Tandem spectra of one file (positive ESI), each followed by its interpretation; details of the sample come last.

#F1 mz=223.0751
over 50%: 167.0855 [C13H11+ (C2O2 lost)]; 195.0804 [C14H11O+ (CO lost)] | 15 to 50%: 223.0751 [precursor] | up to 15%: 105.0333; 145.0284; 152.0620; 153.0699 [C12H9+ (C3H2O2 lost)]; 165.0699 [C13H9+ (C2H2O2 lost)]; 177.0699 [C14H9+ (CH2O2 lost)]; 178.0777; 179.0855 [C14H11+ (CO2 lost)]; 181.0648 [C13H9O+ (C2H2O lost)]; 194.0726
Interpretation: The ion is C15H11O2+. Estimated probability 1.00. tR 18.4 min.

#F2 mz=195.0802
over 50%: 195.0800 [precursor] | 15 to 50%: 167.0854 [C13H11+ (CO lost)] | up to 15%: 105.0332 [C7H5O+ (C7H6 lost)]; 152.0618 [C12H8+•]; 153.0698 [C12H9+ (C2H2O lost)]; 165.0697 [C13H9+ (CH2O lost)]; 166.0775; 177.0694 [C14H9+ (H2O lost)]; 178.0777; 180.0936; 181.0647 [C13H9O+ (CH2 lost)]
Interpretation: The ion is C14H11O+. Estimated probability 1.00. tR 18.4 min.

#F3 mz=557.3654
over 50%: 281.1722 [C14H26NaO4+]; 285.1671 [C13H26NaO5+]; 295.1877 [C15H28NaO4+]; 299.1826 [C14H28NaO5+] | 15 to 50%: 557.3661 [precursor] | up to 15%: 149.0230; 169.0472; 282.1755; 286.1704; 296.1915; 300.1862
Interpretation: Likely formula C28H54O9 ([M+Na]+, ion C28H54NaO9+). Estimated probability 0.92. tR 18.5 min.

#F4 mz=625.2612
over 50%: 625.2618 [precursor] | 15 to 50%: 373.1621 [C19H26NaO6+]; 539.1889 | up to 15%: 81.8998; 149.0234 [C8H5O3+]; 207.0652; 217.0854 [C13H13O3+]; 253.1077; 275.0887 [C13H16NaO5+]; 276.0931; 305.1008 [C16H17O6+]; 311.8362; 321.1693 [C18H25O5+]; 334.7161; 351.1841; 374.1645; 389.2509; 396.1912 [C24H28O5+•]; 482.9890; 509.1789; 540.1928; 557.0294
Interpretation: Likely formula C32H42O11 ([M+Na]+, ion C32H42NaO11+). Estimated probability 0.93. tR 18.5 min.

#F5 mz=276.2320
over 50%: 192.1381 [C12H18NO+ (C6H12 lost)]; 276.2320 [precursor] | 15 to 50%: 234.1850 [C15H24NO+ (C3H6 lost)] | up to 15%: 94.0648 [C6H8N+ (C12H22O lost)]; 136.1120; 258.2297
Interpretation: Likely formula C18H29NO ([M+H]+, ion C18H30NO+). Estimated probability 0.99. tR 18.5 min.
Chance of each structure for C18H29NO [M+H]+: N-[2,6-di(propan-2-yl)phenyl]hexanamide, CCCCCC(=O)Nc1c(C(C)C)cccc1C(C)C, p=0.43; N-(4-propan-2-ylphenyl)nonanamide, CCCCCCCCC(=O)Nc1ccc(C(C)C)cc1, p=0.07; not listed, p=0.50

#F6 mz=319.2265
over 50%: 319.2290 [precursor] | 15 to 50%: 165.1243; 191.1428 [C13H19O+ (C7H12O2 lost)]; 255.2105 [C19H27+ (CH2O2 + H2O lost)]; 273.2211 [C19H29O+ (CH2O2 lost)] | up to 15%: 109.0978; 109.1053; 133.0979; 139.0721; 147.1135; 149.0930; 151.1085; 163.0546; 163.1113 [C11H15O+ (C9H16O2 lost)]; 163.1479; 195.1011; 199.1483 [C15H19+ (C5H12O3 lost)]; 203.1434 [C14H19O+ (C6H12O2 lost)]; 217.1221; 217.1586; 245.2262; 301.2165 [C20H29O2+ (H2O lost)]
Interpretation: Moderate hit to Steviol, C=C1CC23CCC4C(C)(C(=O)O)CCCC4(C)C2CCC1(O)C3; C20H30O3 as [M+H]+. The formula is firmer than the structure. Belongs to Lipids and lipid-like molecules / Prenol lipids. tR 18.6 min.

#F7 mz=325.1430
over 50%: 223.0753 [C15H11O2+ (C5H10O2 lost)] | 15 to 50%: 167.0855 [C13H11+ (C7H10O4 lost)]; 179.0855 [C14H11+ (C6H10O4 lost)]; 195.0804 [C14H11O+ (C6H10O3 lost)]; 205.0647 [C15H9O+ (C5H12O3 lost)]; 233.0597; 251.1065 [C17H15O2+ (C3H6O2 lost)] | up to 15%: 105.0333; 129.0698 [C10H9+ (C10H12O4 lost)]; 145.0283; 178.0777; 194.0726; 205.1007; 251.0706 [C16H11O3+ (C4H10O lost)]
Interpretation: The ion is C20H21O4+. Estimated probability 0.99. tR 18.6 min.

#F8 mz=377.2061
over 50%: 146.9816 [C2H5NaO4P+]; 277.1173 [C10H23NaO5P+ (C6H12O lost)]; 377.2057 [precursor] | 15 to 50%: 141.0884 [C6H14NaO2+]; 221.0547 [C6H15NaO5P+ (C10H20O lost)]; 321.1434 [C12H27NaO6P+ (C4H8 lost)] | up to 15%: 164.9919; 177.0286 [C4H11NaO4P+]; 203.0444 [C6H13NaO4P+ (C10H22O2 lost)]; 278.1200; 322.1470
Interpretation: Likely formula C16H35O6P ([M+Na]+, ion C16H35NaO6P+). Estimated probability 0.99. tR 18.6 min.
Chance of each structure for C16H35O6P [M+Na]+: CCCCOCCOP(=O)(OCCCC)OCCOCCCC (in silico), p=0.22; not listed, p=0.78

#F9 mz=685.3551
over 50%: 343.1875 [C19H28NaO4+]; 641.3652 [C35H54NaO9+ (CO2 lost)]; 685.3542 [precursor] | up to 15%: 344.1924; 349.1636 [C19H25O6+]; 365.1567; 373.1978 [C20H30NaO5+]; 393.1501 [C18H26NaO8+]; 585.3004; 623.3527; 642.3691
Interpretation: Likely formula C36H54O11 ([M+Na]+, ion C36H54NaO11+). Estimated probability 0.94. tR 18.7 min.

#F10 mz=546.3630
over 50%: 103.0387 [C4H7O3+] | 15 to 50%: 87.0438 [C4H7O2+]; 89.0594 [C4H9O2+]; 121.0646 [C8H9O+]; 131.0701 [C6H11O3+]; 135.0803 [C9H11O+]; 165.0909 [C10H13O2+]; 233.1898 [C16H25O+]; 277.2160 [C18H29O2+] | up to 15%: 57.0697 [C4H9+]; 103.0749; 107.0700; 133.0858 [C6H13O3+]; 147.0651 [C6H11O4+]; 147.0804 [C10H11O+]; 149.0959 [C10H13O+]; 163.0970; 175.0963 [C8H15O4+]; 179.1064 [C11H15O2+]; 209.1167 [C12H17O3+]; 234.1931; 278.2194
Interpretation: Likely formula C28H48O9 ([M+NH4]+, ion C28H52NO9+). Likely class: Benzene and substituted derivatives. Estimated probability 0.91. tR 18.8 min.
Chance of each structure for C28H48O9 [M+NH4]+: CC(C)(C)CC(C)(C)c1ccc(OCCOCCOCCOCCOCCOCCOCC(=O)O)cc1 (in silico), p=0.21; not listed, p=0.79

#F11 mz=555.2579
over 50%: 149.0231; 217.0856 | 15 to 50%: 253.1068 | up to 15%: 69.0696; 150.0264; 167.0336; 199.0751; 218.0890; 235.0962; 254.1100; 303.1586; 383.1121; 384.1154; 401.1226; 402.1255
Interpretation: No confident match or formula. tR 18.8 min.

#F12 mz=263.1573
over 50%: 263.1577 [precursor] | 15 to 50%: 207.0948 [C11H15N2S+ (C4H8 lost)] | up to 15%: 95.0850; 123.1162; 151.0324 [C7H7N2S+ (C8H16 lost)]; 161.1326; 221.1325; 235.1117; 235.1483; 245.2264
Interpretation: Ion formula probably C15H23N2S+. Estimated probability 0.85. tR 18.9 min.

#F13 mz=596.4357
over 50%: 57.0332 [C3H5O+]; 115.0750 [C6H11O2+]; 157.1221 [C9H17O2+] | 15 to 50%: 59.0489 [C3H7O+]; 81.0694 [C6H9+]; 97.0642 [C6H9O+]; 99.0799 [C6H11O+] | up to 15%: 54.9023; 75.0435 [C3H7O2+]; 79.0210; 92.9415; 141.1649; 151.1656; 156.8800; 190.2077; 192.1034; 239.7822; 373.2187; 413.6766; 500.0200; 504.8198; 537.3750
Interpretation: Likely formula C30H58O10 ([M+NH4]+, ion C30H62NO10+). Likely class: Organooxygen compounds. Estimated probability 0.94. tR 18.9 min.
Chance of each structure for C30H58O10 [M+NH4]+: C=CCOCC(C)OCC(C)OCC(C)OCC(C)OCC(C)OCC(C)OCC(C)OCC(C)OCC1CO1 (in silico), p=0.18; not listed, p=0.82

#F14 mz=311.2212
over 50%: 195.1376 [C12H19O2+ (C6H12O2 lost)] | 15 to 50%: 151.1479 [C11H19+ (C7H12O4 lost)] | up to 15%: 81.0694; 95.0851; 109.1009 [C8H13+]; 123.1166 [C9H15+ (C9H16O4 lost)]; 125.0960; 135.0803 [C9H11O+ (C9H20O3 lost)]; 135.1168; 137.0957 [C9H13O+ (C9H18O3 lost)]; 137.1324; 139.0751 [C8H11O2+ (C10H20O2 lost)]; 149.1322 [C11H17+ (C7H14O4 lost)]; 151.1118; 153.0907; 167.1428 [C11H19O+ (C7H12O3 lost)]; 175.1474; 191.1428 [C13H19O+ (C5H12O3 lost)]; 193.1582 [C13H21O+ (C5H10O3 lost)]; 199.0963; 255.1579; 261.2575
Interpretation: The ion is C18H31O4+. Estimated probability 0.98. tR 19.3 min.

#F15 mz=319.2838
over 50%: 71.0852 [C5H11+]; 85.1009 [C6H13+]; 89.0594 | 15 to 50%: 57.0696 [C4H9+]; 133.0859; 151.0962 [C6H15O4+ (C12H24 lost)]; 203.0884; 217.1046; 231.1206 | up to 15%: 83.0854; 97.1009 [C7H13+]; 107.0701 [C4H11O3+]; 163.0572; 175.0577; 177.0734; 189.0736; 191.0892; 199.1481; 213.1632; 245.1360; 259.2049; 269.2260
Interpretation: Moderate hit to Triethylene Glycol Monododecyl Ether, CCCCCCCCCCCCOCCOCCOCCO; C18H38O4 as [M+H]+. The formula is firmer than the structure. Branching and double-bond position are not determined by this spectrum. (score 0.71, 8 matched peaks). tR 19.3 min.

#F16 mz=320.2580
over 50%: 191.1064 [C12H15O2+ (C8H19N lost)] | 15 to 50%: 100.0754 [C5H10NO+]; 320.2580 [precursor] | up to 15%: 72.0441 [C3H6NO+]; 74.0962 [C4H12N+]; 163.1116 [C11H15O+ (C9H19NO lost)]; 219.1737; 264.1955 [C16H26NO2+ (C4H8 lost)]; 292.2636 [C19H34NO+ (CO lost)]
Interpretation: The ion is C20H34NO2+. Estimated probability 1.00. tR 19.3 min.

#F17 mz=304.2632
over 50%: 220.1698 [C14H22NO+ (C6H12 lost)]; 262.2167 [C17H28NO+ (C3H6 lost)] | up to 15%: 94.0650 [C6H8N+]; 136.1122 [C9H14N+ (C11H20O lost)]; 221.1731; 263.2202; 304.2638 [precursor]
Interpretation: Likely formula C20H33NO ([M+H]+, ion C20H34NO+). Likely class: Benzene and substituted derivatives. Estimated probability 0.99. tR 19.3 min.
Chance of each structure for C20H33NO [M+H]+: CCCCCCCC(=O)Nc1c(C(C)C)cccc1C(C)C (in silico), p=0.16; not listed, p=0.84

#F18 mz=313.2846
over 50%: 57.0696 [C4H9+]; 156.1382 [C9H18NO+ (C9H19NO lost)] | 15 to 50%: 100.0754 [C5H10NO+] | up to 15%: 118.0861 [C5H12NO2+ (C13H25N lost)]; 157.1414; 257.2216; 295.2051; 313.2855 [precursor]
Interpretation: Likely formula C18H36N2O2 ([M+H]+, ion C18H37N2O2+). Estimated probability 0.97. tR 19.4 min.
Chance of each structure for C18H36N2O2 [M+H]+: N,N,N',N'-tetrabutyloxamide, CCCCN(CCCC)C(=O)C(=O)N(CCCC)CCCC, p=0.10; N,N,N',N'-tetrakis(2-methylpropyl)oxamide, CC(C)CN(CC(C)C)C(=O)C(=O)N(CC(C)C)CC(C)C, p=0.07; not listed, p=0.83

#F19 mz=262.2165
over 50%: 220.1696 [C14H22NO+ (C3H6 lost)] | 15 to 50%: 94.0649 [C6H8N+ (C11H20O lost)]; 262.2166 [precursor] | up to 15%: 136.1121 [C9H14N+ (C8H14O lost)]
Interpretation: Likely formula C17H27NO ([M+H]+, ion C17H28NO+). Estimated probability 1.00. tR 19.4 min.
Chance of each structure for C17H27NO [M+H]+: N-(4-propan-2-ylphenyl)octanamide, CCCCCCCC(=O)Nc1ccc(C(C)C)cc1, p=0.34; N-(2-propan-2-ylphenyl)octanamide, CCCCCCCC(=O)Nc1ccccc1C(C)C, p=0.05; not listed, p=0.61

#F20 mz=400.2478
over 50%: 364.2267 [C24H30NO2+ (2 H2O lost)]; 382.2372 [C24H32NO3+ (H2O lost)]; 400.2471 [precursor] | up to 15%: 324.1959; 326.1756; 338.2473
Interpretation: Likely formula C24H33NO4 ([M+H]+, ion C24H34NO4+). Estimated probability 0.78. tR 19.4 min.
Chance of each structure for C24H33NO4 [M+H]+: CC(C)(C)C(C)(O)C1CC23CCC1(O)C1Oc4c(O)ccc5c4C12CCNC3C5, p=0.14; not listed, p=0.86

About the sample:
Source given for the study: environmental samples
Instrument: Q Exactive
Preparation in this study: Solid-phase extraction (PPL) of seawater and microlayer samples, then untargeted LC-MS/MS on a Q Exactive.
This injection: setting: seaspray mesocosm; material: filter; extract: solid-phase extraction (PPL)
Study: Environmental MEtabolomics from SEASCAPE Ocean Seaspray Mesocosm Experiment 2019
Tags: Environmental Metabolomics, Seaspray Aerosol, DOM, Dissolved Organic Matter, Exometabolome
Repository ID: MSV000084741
